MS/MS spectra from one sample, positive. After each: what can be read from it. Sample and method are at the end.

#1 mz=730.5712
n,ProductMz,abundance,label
1,339.289,999,C21H39O3+
2,392.292,170,C20H43NO4P+
3,367.320,155,C23H43O3+
4,294.315,68,C20H40N+
5,135.116,35,
6,121.101,35,
7,95.085,34,
8,265.252,32,
9,311.257,28,
10,97.101,27,
11,109.101,27,
12,364.260,26,
13,247.241,22,
Ion formula C41H81NO7P+; adduct and structure open. Estimated probability 0.99. Elutes at 60.7 min.

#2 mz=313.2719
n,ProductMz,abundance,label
1,313.273,999,C19H37O3+ precursor
2,95.085,206,C7H11+
3,257.247,169,C16H33O2+ loss of C3H4O
4,109.101,144,C8H13+
5,123.117,71,C9H15+ loss of C10H22O3
6,97.101,68,C7H13+
7,239.236,46,C16H31O+ loss of C3H6O2
8,103.075,34,C5H11O2+
9,137.132,29,C10H17+ loss of C9H20O3
10,111.117,19,C8H15+
11,117.091,16,C6H13O2+ loss of C13H24O
12,221.226,11,C16H29+ loss of C3H8O3
13,173.154,11,C10H21O2+ loss of C9H16O
14,151.148,10,C11H19+ loss of C8H18O3
15,125.132,10,C9H17+ loss of C10H20O3
16,159.137,9,C9H19O2+ loss of C10H18O
17,131.106,9,C7H15O2+ loss of C12H22O
18,145.122,8,
19,121.101,8,
20,187.169,7,
21,135.117,7,
22,139.111,7,
Ion formula C19H37O3+; adduct and structure open. Estimated probability 1.00. Elutes at 60.8 min.

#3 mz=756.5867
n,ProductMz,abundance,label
1,365.304,999,C23H41O3+
2,367.320,310,C23H43O3+
3,392.291,183,C20H43NO4P+
4,369.335,143,C23H45O3+
5,294.315,102,C20H40N+
6,95.085,93,C7H11+
7,337.273,76,C21H37O3+
8,109.101,71,C8H13+
9,390.275,52,C20H41NO4P+
10,97.101,52,C7H13+
11,121.101,44,C9H13+
12,123.117,38,
13,393.335,35,
14,135.116,33,
15,291.268,25,
16,388.260,24,
17,107.085,22,
18,147.116,21,
19,292.299,21,
20,133.101,21,
Ion formula C43H83NO7P+; adduct and structure open. Estimated probability 1.00. Elutes at 60.9 min.

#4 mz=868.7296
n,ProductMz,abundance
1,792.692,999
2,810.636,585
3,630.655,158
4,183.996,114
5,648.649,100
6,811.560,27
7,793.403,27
No annotation. Elutes at 61.0 min.

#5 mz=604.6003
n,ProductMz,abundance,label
1,264.268,999,C18H34N+
2,282.278,219,C18H36NO+
3,252.268,127,C17H34N+
4,604.602,35,C40H78NO2+ precursor
5,340.356,29,
6,586.591,23,
Ion formula C40H78NO2+; adduct and structure open. Estimated probability 1.00. Elutes at 61.1 min.

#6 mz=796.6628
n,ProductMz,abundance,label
1,264.268,999,C18H34N+
2,252.268,194,C17H34N+
3,616.601,103,C41H78NO2+ loss of C6H12O6
4,282.279,85,C18H36NO+
5,618.616,48,C41H80NO2+ loss of C6H10O6
6,250.252,35,
7,604.601,26,
8,370.367,25,
9,634.611,23,
Fragments are those of a hexosylceramide. Mass fits HexCer 18:1;O2/23:1, C47H89NO8, as [M+H]+. Double-bond positions are not determined. Elutes at 61.9 min.

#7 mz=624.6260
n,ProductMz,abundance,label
1,606.617,999,C40H80NO2+ loss of H2O
2,284.294,539,C18H38NO+
3,266.284,299,C18H36N+
4,340.357,290,C22H46NO+
5,302.305,89,C18H40NO2+
6,588.606,73,C40H78NO+ loss of 2 H2O
7,95.085,49,C7H11+
8,109.101,42,C8H13+
9,254.284,26,
10,97.101,22,
Ion C40H82NO3+, likely [M+H]+ of C40H81NO3; structure open. Estimated probability 1.00. Elutes at 62.0 min.

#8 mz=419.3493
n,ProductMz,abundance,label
1,107.049,999,C7H7O+
2,95.086,114,C7H11+
3,149.023,113,
4,97.065,81,C6H9O+
5,121.101,56,C9H13+
6,97.101,54,C7H13+
7,149.059,49,C9H9O2+
8,135.117,49,C10H15+
9,109.101,46,C8H13+
10,121.065,39,
11,401.378,33,
12,123.042,26,
13,137.133,23,
14,123.116,21,
Ion C27H47O3+, likely [M+H]+ of C27H46O3; structure open. Estimated probability 0.97. Elutes at 62.0 min.
Chance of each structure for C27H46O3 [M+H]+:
octadecyl 3-(4-hydroxyphenyl)propanoate, CCCCCCCCCCCCCCCCCCOC(=O)CCc1ccc(O)cc1: 0.33
21-(4-hydroxyphenyl)henicosanoic acid, O=C(O)CCCCCCCCCCCCCCCCCCCCc1ccc(O)cc1: 0.03
3-(4-octadecoxyphenyl)propanoic acid, CCCCCCCCCCCCCCCCCCOc1ccc(CCC(=O)O)cc1: 0.03
none of these: 0.61

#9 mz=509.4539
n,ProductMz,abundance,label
1,419.388,999,C28H51O2+ loss of C4H10O2
2,509.456,469,C32H61O4+ precursor
3,455.409,348,C28H55O4+ loss of C4H6
4,401.377,296,
5,95.085,252,C7H11+
6,109.101,209,C8H13+
7,391.393,185,C27H51O+ loss of C5H10O3
8,97.101,175,C7H13+
9,123.117,149,C9H15+
10,135.117,143,C10H15+
11,417.372,141,
12,121.101,119,C9H13+
13,491.445,114,C32H59O3+ loss of H2O
14,149.132,109,C11H17+
15,111.117,108,C8H15+
16,437.398,98,C28H53O3+ loss of C4H8O
17,373.383,80,C27H49+ loss of C5H12O4
18,163.148,80,C12H19+
19,137.132,77,C10H17+
20,167.143,70,C11H19O+
21,181.158,68,C12H21O+
22,153.127,65,C10H17O+
Ion formula C32H61O4+; adduct and structure open. Estimated probability 0.92. Elutes at 62.1 min.

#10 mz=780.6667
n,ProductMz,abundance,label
1,264.268,999,C18H34N+
2,252.268,117,C17H34N+
3,282.279,115,C18H36NO+
4,164.008,67,
5,120.966,50,
6,737.545,44,
7,602.622,38,
8,618.617,27,
9,307.299,27,
10,354.372,26,
11,600.607,22,
12,469.268,20,
Ion C47H90NO7+, likely [M+H-H2O]+ of C47H91NO8; structure open. Likely class: Sphingolipids. Estimated probability 0.97. Elutes at 62.3 min.

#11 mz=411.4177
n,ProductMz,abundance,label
1,103.075,999,C5H11O2+
2,97.101,713,C7H13+
3,411.419,687,C27H55O2+ precursor
4,95.085,570,C7H11+
5,135.116,543,C10H15+
6,149.132,492,C11H17+
7,139.111,469,C9H15O+
8,121.101,463,C9H13+
9,117.091,461,C6H13O2+
10,109.101,399,C8H13+
11,125.096,368,C8H13O+
12,153.127,350,C10H17O+
13,163.148,335,C12H19+
14,107.085,296,C8H11+
15,97.065,266,C6H9O+
16,93.070,256,C7H9+
17,111.117,255,C8H15+
18,101.060,245,C5H9O2+
19,111.080,235,C7H11O+
20,215.200,232,C13H27O2+ loss of C14H28
21,123.117,218,C9H15+
22,201.184,216,C12H25O2+
Ion C27H55O2+, likely [M+H]+ of C27H54O2; structure open. Estimated probability 0.91. Elutes at 62.6 min.
Chance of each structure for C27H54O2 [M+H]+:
Methyl hexacosanoate, CCCCCCCCCCCCCCCCCCCCCCCCCC(=O)OC: 0.33
3-methylbutyl docosanoate, CCCCCCCCCCCCCCCCCCCCCC(=O)OCCC(C)C: 0.03
none of these: 0.64

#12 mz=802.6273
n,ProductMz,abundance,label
1,184.073,999,C5H15NO4P+
2,661.613,155,C43H81O4+ loss of C2H8NO4P
3,167.979,84,
4,759.528,57,
5,124.999,32,
6,164.008,31,
7,120.965,22,
8,321.315,22,
9,109.100,22,
Ion formula C45H89NO8P+; adduct and structure open. Estimated probability 0.99. Elutes at 63.1 min.

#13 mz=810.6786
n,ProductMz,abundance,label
1,264.268,999,C18H34N+
2,184.073,201,
3,252.268,190,C17H34N+
4,630.617,131,C42H80NO2+ loss of C6H12O6
5,282.278,79,C18H36NO+
6,632.632,51,C42H82NO2+ loss of C6H10O6
7,648.628,30,
8,618.617,30,
9,384.383,29,
Head-group and chain ions give hexosylceramide: HexCer 18:1;O2/24:1, C48H91NO8, [M+H]+. Double-bond positions are not determined. Elutes at 63.2 min.

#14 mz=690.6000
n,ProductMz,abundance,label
1,341.304,999,C21H41O3+
2,389.304,549,C25H41O3+
3,315.267,332,C22H35O+
4,95.085,196,C7H11+
5,297.257,154,C22H33+
6,109.101,122,C8H13+
7,121.101,114,C9H13+
8,203.179,103,C15H23+
9,119.085,100,C9H11+
10,217.195,89,C16H25+
11,133.101,84,C10H13+
12,123.116,83,C9H15+
13,655.562,77,C43H75O4+ loss of H2O + NH3
14,131.085,66,C10H11+
15,97.101,62,C7H13+
16,93.070,61,C7H9+
17,135.117,59,C10H15+
18,105.070,58,C8H9+
19,145.101,57,C11H13+
20,149.131,53,C11H17+
21,147.117,50,C11H15+
22,161.132,50,C12H17+
Fragments are those of a diacylglycerol. Mass fits DG 18:0_22:4, C43H76O5, as [M+NH4]+. Double-bond positions are not determined. Elutes at 63.2 min.

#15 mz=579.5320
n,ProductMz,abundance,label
1,579.534,999,C37H71O4+ precursor
2,95.085,487,C7H11+
3,109.101,359,C8H13+
4,123.117,210,C9H15+
5,97.101,208,C7H13+
6,239.237,138,C16H31O+
7,137.132,112,C10H17+
8,111.117,103,C8H15+
9,267.268,88,C18H35O+
10,151.148,38,C11H19+
11,125.132,30,C9H17+
12,165.164,26,C12H21+
13,221.226,24,C16H29+
14,249.257,23,C18H33+
15,179.179,12,
16,99.080,11,
Ion formula C37H71O4+; adduct and structure open. Likely class: Glycerolipids. Estimated probability 1.00. Elutes at 63.2 min.

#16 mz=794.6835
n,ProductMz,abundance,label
1,264.268,999,C18H34N+
2,265.272,139,
3,252.268,123,C17H34N+
4,282.279,121,C18H36NO+
5,616.639,40,C42H82NO+ loss of C6H10O6
6,632.633,33,
7,368.388,29,
8,614.623,28,
Ion C48H92NO7+, likely [M+H-H2O]+ of C48H93NO8; structure open. Estimated probability 0.99. Elutes at 63.3 min.

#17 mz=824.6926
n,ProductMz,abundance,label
1,264.268,999,C18H34N+
2,252.268,198,C17H34N+
3,278.284,171,C19H36N+
4,282.279,86,C18H36NO+
5,292.299,83,C20H38N+
6,266.284,50,C18H36N+
7,644.632,27,
8,646.648,24,
9,121.101,22,
10,95.085,22,
HexCer 18:1;O2/25:1, C49H93NO8, [M+H]+; hexosylceramide by its class-specific fragments. Double-bond positions are not determined. Elutes at 63.8 min.

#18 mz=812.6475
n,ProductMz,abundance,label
1,423.382,999,C27H51O3+
2,207.997,718,
3,184.073,647,C5H15NO4P+
4,395.351,185,C25H47O3+
5,390.276,174,C20H41NO4P+
6,605.549,168,C39H73O4+
7,421.366,154,C27H49O3+
8,339.288,118,C21H39O3+
9,367.320,114,C23H43O3+
10,120.966,112,
11,292.299,98,C20H38N+
12,265.271,90,
13,95.085,87,C7H11+
14,185.077,79,
15,264.268,68,C18H34N+
16,627.534,63,
17,109.101,54,C8H13+
18,97.101,53,C7H13+
19,349.346,51,C24H45O+
20,111.117,48,C8H15+
21,135.117,33,
22,110.021,33,
Ion formula C47H91NO7P+; adduct and structure open. Likely class: Glycerophospholipids. Estimated probability 0.97. Elutes at 64.5 min.

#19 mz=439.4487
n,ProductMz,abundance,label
1,439.450,999,C29H59O2+ precursor
2,103.075,829,C5H11O2+
3,97.101,565,C7H13+
4,135.116,490,C10H15+
5,121.101,437,C9H13+
6,95.085,431,C7H11+
7,149.132,418,C11H17+
8,139.111,405,C9H15O+
9,125.096,384,C8H13O+
10,163.148,347,C12H19+
11,117.091,339,C6H13O2+
12,153.127,335,C10H17O+
13,109.101,293,C8H13+
14,111.080,253,C7H11O+
15,97.065,241,C6H9O+
16,167.143,241,C11H19O+
17,111.117,241,C8H15+
18,215.200,221,C13H27O2+
19,107.085,218,C8H11+
20,101.060,207,C5H9O2+
21,181.158,205,C12H21O+
22,177.163,201,C13H21+
Ion C29H59O2+, likely [M+H]+ of C29H58O2; structure open. Estimated probability 0.95. Elutes at 64.9 min.
Chance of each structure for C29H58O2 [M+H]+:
Methyl octacosanoate, CCCCCCCCCCCCCCCCCCCCCCCCCCCC(=O)OC: 0.24
ethyl heptacosanoate, CCCCCCCCCCCCCCCCCCCCCCCCCCC(=O)OCC: 0.04
pentyl tetracosanoate, CCCCCCCCCCCCCCCCCCCCCCCC(=O)OCCCCC: 0.04
none of these: 0.68

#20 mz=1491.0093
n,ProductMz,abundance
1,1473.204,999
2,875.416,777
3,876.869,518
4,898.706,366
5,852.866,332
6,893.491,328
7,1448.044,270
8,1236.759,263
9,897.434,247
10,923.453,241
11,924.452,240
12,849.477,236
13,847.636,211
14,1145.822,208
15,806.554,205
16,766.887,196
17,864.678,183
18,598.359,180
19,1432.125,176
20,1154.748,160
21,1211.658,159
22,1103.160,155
Not annotated. Elutes at 65.2 min.

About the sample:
Source: Mus musculus
Mass spectrometer: LTQ Orbitrap Velos
Run details: time: 4 days; extract: MPLEx chloroform/methanol, lipid phase; method: LC-MS/MS lipidomics, positive mode, C18 150 mm; material: brain cortex; treatment: West Nile virus E218A mutant; strain: C57BL/6J
Study: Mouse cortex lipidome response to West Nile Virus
Keywords: omics, lipidomics, WNV
